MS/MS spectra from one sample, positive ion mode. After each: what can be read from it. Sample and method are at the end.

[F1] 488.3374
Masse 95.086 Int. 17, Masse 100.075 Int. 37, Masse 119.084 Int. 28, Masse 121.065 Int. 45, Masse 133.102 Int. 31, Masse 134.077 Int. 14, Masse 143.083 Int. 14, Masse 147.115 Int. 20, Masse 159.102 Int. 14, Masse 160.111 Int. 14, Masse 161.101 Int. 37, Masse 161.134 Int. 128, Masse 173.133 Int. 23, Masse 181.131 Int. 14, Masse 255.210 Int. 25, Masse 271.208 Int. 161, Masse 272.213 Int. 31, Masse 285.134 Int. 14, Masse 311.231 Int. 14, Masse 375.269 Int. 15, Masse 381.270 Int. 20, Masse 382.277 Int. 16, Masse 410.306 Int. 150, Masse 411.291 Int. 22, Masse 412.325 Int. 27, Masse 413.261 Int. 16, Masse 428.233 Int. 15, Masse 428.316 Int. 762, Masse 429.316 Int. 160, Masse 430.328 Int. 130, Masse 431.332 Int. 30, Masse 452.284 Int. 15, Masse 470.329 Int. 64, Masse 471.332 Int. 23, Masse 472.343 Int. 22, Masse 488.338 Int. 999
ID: Likely formula C29H45NO5 ([M+H]+, ion C29H46NO5+). Likely class: Steroids and steroid derivatives. (p = 0.91). tR 3.3 min.
Fragment ions: m/z 100.075 C5H10NO+; m/z 121.065 C8H9O+; m/z 133.102 C10H13+; m/z 410.306 C27H40NO2+; m/z 428.316 C27H42NO3+; m/z 430.328 C27H44NO3+; m/z 470.329 C29H44NO4+; m/z 488.338 C29H46NO5+ (precursor)

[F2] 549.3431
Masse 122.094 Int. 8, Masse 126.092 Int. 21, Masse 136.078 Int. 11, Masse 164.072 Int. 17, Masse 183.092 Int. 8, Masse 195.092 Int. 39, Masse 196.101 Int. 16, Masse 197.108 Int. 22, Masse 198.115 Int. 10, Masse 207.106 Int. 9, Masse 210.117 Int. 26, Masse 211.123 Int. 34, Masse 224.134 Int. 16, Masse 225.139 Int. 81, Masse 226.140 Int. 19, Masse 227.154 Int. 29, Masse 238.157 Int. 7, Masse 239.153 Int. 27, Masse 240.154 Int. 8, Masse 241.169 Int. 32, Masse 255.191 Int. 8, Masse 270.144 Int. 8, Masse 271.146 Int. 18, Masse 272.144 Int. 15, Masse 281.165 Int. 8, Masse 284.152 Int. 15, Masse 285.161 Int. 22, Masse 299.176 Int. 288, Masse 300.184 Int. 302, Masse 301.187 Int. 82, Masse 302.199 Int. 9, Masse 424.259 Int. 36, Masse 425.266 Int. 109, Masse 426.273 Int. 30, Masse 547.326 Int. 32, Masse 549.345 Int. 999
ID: No confident match or formula. tR 3.0 min.

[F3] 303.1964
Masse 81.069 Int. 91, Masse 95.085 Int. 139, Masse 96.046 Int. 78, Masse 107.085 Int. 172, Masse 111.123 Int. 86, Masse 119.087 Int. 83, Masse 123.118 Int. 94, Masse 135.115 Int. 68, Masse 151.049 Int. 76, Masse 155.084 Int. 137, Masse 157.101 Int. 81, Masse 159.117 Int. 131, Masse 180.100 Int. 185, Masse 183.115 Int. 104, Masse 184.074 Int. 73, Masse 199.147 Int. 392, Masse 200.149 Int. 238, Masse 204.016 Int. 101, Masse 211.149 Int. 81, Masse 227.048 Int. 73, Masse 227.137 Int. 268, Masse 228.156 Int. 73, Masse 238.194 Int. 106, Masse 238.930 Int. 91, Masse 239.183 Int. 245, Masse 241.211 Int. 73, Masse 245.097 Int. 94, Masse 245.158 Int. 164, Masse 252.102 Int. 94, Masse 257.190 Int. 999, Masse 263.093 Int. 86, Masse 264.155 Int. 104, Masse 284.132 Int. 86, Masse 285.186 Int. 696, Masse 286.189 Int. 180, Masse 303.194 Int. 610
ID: The ion is C19H27O3+. (p = 0.99). tR 2.9 min.
Fragment ions: m/z 81.069 C6H9+; m/z 95.085 C7H11+; m/z 107.085 C8H11+; m/z 157.101 C12H13+; m/z 159.117 C12H15+; m/z 199.147 C15H19+; m/z 211.149 C16H19+; m/z 257.190 C18H25O+; m/z 285.186 C19H25O2+; m/z 303.194 C19H27O3+ (precursor)

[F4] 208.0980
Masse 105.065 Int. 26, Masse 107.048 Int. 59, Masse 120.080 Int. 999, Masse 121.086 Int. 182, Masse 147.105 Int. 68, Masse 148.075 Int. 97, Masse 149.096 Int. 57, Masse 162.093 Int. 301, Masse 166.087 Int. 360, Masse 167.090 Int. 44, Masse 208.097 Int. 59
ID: [M+H]+ of N-acetylphenylalanine (C11H13NO3); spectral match. CC(=O)NC(Cc1ccccc1)C(=O)O. Class: Organic acids and derivatives / Carboxylic acids and derivatives. tR 2.5 min.
Fragment ions: m/z 120.080 C8H10N+ phenylalanine immonium; m/z 166.087 C9H12NO2+; m/z 208.097 C11H14NO3+ (precursor)

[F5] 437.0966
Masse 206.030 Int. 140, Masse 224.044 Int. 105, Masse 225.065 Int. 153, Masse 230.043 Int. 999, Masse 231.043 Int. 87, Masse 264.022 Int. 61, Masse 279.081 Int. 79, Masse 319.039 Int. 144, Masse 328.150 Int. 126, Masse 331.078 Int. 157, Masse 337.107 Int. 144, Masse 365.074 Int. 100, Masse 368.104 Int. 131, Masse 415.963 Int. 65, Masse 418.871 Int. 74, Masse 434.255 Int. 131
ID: Likely formula C10H9NO4 ([2M+Na]+, ion C20H18N2NaO8+). This ion alone may not settle the call. (p = 0.91). tR 1.5 min.
Fragment ions: m/z 206.030 C6H8NO7+; m/z 224.044 C12H9NaO3+•

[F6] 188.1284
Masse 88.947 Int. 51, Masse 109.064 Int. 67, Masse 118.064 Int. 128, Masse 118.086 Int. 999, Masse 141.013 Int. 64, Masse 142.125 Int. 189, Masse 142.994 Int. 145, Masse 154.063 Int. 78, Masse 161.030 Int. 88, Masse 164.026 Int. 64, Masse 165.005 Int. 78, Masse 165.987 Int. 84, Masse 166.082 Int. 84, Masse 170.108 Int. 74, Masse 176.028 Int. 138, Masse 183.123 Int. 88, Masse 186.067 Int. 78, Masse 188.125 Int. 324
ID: Likely formula C9H17NO3 ([M+H]+, ion C9H18NO3+). (p = 0.94). tR 2.5 min.
Fragment ions: m/z 109.064 C7H9O+; m/z 118.064 C8H8N+; m/z 118.086 C5H12NO2+

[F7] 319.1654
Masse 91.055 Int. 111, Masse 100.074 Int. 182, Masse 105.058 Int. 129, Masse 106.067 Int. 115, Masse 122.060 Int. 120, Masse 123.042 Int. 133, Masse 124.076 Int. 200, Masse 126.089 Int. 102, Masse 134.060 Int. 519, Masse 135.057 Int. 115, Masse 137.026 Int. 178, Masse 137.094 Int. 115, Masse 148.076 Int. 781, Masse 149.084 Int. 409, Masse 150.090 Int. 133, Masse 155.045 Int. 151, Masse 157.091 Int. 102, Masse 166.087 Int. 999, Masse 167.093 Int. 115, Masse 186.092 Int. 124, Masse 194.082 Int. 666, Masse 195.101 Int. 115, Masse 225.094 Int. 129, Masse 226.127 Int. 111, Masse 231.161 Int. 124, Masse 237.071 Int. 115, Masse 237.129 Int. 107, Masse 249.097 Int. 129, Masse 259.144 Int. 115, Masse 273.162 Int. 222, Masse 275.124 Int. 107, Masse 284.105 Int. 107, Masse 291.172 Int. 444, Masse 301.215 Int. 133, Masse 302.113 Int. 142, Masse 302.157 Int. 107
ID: Likely formula C17H22N2O4 ([M+H]+, ion C17H23N2O4+). (p = 0.83). tR 2.8 min.
Fragment ions: m/z 91.055 C7H7+; m/z 105.058 C7H7N+•; m/z 122.060 C7H8NO+; m/z 124.076 C7H10NO+; m/z 134.060 C8H8NO+; m/z 148.076 C9H10NO+; m/z 149.084 C9H11NO+•; m/z 155.045 C6H7N2O3+; m/z 166.087 C9H12NO2+; m/z 167.093 C9H13NO2+•; m/z 186.092 C12H12NO+; m/z 194.082 C10H12NO3+; m/z 195.101 C11H15O3+; m/z 231.161 C15H21NO+•; m/z 259.144 C15H19N2O2+; m/z 291.172 C16H23N2O3+
Chance of each structure for C17H22N2O4 [M+H]+: CCc1c(Cc2[nH]c(C(=O)O)c(C)c2CC)[nH]c(C(=O)O)c1C, p=15%; COc1ccc([NH2+][O-])c(CCCc2cc(OC)ccc2[NH2+][O-])c1 (in silico), p=4%; something else, p=81%

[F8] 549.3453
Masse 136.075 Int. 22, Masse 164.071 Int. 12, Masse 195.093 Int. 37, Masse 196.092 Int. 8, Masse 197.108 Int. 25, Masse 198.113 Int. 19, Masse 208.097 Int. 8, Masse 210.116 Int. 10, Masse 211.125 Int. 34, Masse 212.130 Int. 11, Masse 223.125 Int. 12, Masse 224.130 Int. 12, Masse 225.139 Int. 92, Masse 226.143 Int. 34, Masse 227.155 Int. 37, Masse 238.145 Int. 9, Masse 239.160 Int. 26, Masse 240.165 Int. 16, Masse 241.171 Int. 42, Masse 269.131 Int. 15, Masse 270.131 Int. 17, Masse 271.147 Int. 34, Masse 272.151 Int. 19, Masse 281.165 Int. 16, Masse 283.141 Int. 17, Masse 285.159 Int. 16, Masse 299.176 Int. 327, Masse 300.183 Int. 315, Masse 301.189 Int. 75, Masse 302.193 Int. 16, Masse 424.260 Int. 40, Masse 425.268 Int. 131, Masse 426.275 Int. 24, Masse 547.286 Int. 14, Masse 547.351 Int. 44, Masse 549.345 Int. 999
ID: No confident match or formula. tR 3.1 min.

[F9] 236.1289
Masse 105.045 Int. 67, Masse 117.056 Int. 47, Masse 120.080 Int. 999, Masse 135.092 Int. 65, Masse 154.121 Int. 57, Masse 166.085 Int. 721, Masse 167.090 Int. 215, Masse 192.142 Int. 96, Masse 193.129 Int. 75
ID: Phe-C4:0, CCCC(=O)NC(Cc1ccccc1)C(=O)O or a close isomer (C13H17NO3, [M+H]+). Likely class: Carboxylic acids and derivatives. (p = 0.97). tR 2.8 min.
Fragment ions: m/z 120.080 C8H10N+; m/z 166.085 C9H12NO2+
Chance of each structure for C13H17NO3 [M+H]+: Phe-C4:0, CCCC(=O)NC(Cc1ccccc1)C(=O)O, p=22%; 2-(2-methylpropanoylamino)-3-phenylpropanoic acid, CC(C)C(=O)NC(Cc1ccccc1)C(=O)O, p=8%; something else, p=70%

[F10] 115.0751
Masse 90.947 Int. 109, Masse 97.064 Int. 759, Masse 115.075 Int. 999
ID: Likely formula C6H10O2 ([M+H]+, ion C6H11O2+). (p = 0.92). tR 0.8 min.
Fragment ions: m/z 97.064 C6H9O+; m/z 115.075 C6H11O2+ (precursor)
Chance of each structure for C6H10O2 [M+H]+: Hexane-2,5-dione, CC(=O)CCC(C)=O, p=18%; 5-Hexanolide, CC1CCCC(=O)O1, p=4%; Gamma-Caprolactone, CCC1CCC(=O)O1, p=3%; something else, p=75%

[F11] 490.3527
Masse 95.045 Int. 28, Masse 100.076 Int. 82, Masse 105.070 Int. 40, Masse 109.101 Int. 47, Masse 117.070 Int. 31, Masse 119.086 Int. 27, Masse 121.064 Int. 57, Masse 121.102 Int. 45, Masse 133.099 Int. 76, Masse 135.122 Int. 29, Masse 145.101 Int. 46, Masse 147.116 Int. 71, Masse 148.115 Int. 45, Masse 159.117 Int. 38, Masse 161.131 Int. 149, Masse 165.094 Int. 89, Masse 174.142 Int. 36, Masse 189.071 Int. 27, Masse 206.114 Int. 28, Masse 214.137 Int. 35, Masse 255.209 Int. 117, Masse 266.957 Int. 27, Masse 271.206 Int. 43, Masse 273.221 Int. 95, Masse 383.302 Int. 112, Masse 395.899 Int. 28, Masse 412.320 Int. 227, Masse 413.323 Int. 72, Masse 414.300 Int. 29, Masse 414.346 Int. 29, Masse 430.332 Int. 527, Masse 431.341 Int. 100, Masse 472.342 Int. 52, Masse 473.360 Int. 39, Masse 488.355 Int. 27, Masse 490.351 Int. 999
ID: The ion is C29H48NO5+. (p = 1.00). tR 3.4 min.
Fragment ions: m/z 100.076 C5H10NO+; m/z 105.070 C8H9+; m/z 109.101 C8H13+; m/z 117.070 C9H9+; m/z 119.086 C9H11+; m/z 121.064 C8H9O+; m/z 121.102 C9H13+; m/z 145.101 C11H13+; m/z 147.116 C11H15+; m/z 159.117 C12H15+; m/z 161.131 C12H17+; m/z 255.209 C19H27+; m/z 271.206 C19H27O+; m/z 273.221 C19H29O+; m/z 412.320 C27H42NO2+; m/z 414.300 C26H40NO3+; m/z 430.332 C27H44NO3+; m/z 431.341 C27H45NO3+•; m/z 472.342 C29H46NO4+; m/z 490.351 C29H48NO5+ (precursor)

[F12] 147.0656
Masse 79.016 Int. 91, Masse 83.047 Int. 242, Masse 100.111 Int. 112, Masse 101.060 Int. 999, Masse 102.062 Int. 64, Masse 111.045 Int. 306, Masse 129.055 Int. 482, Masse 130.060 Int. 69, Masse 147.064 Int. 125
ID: Likely formula C6H10O4 ([M+H]+, ion C6H11O4+). Likely class: Fatty Acyls. (p = 0.99). tR 0.7 min.
Fragment ions: m/z 101.060 C5H9O2+; m/z 111.045 C6H7O2+; m/z 129.055 C6H9O3+; m/z 147.064 C6H11O4+ (precursor)
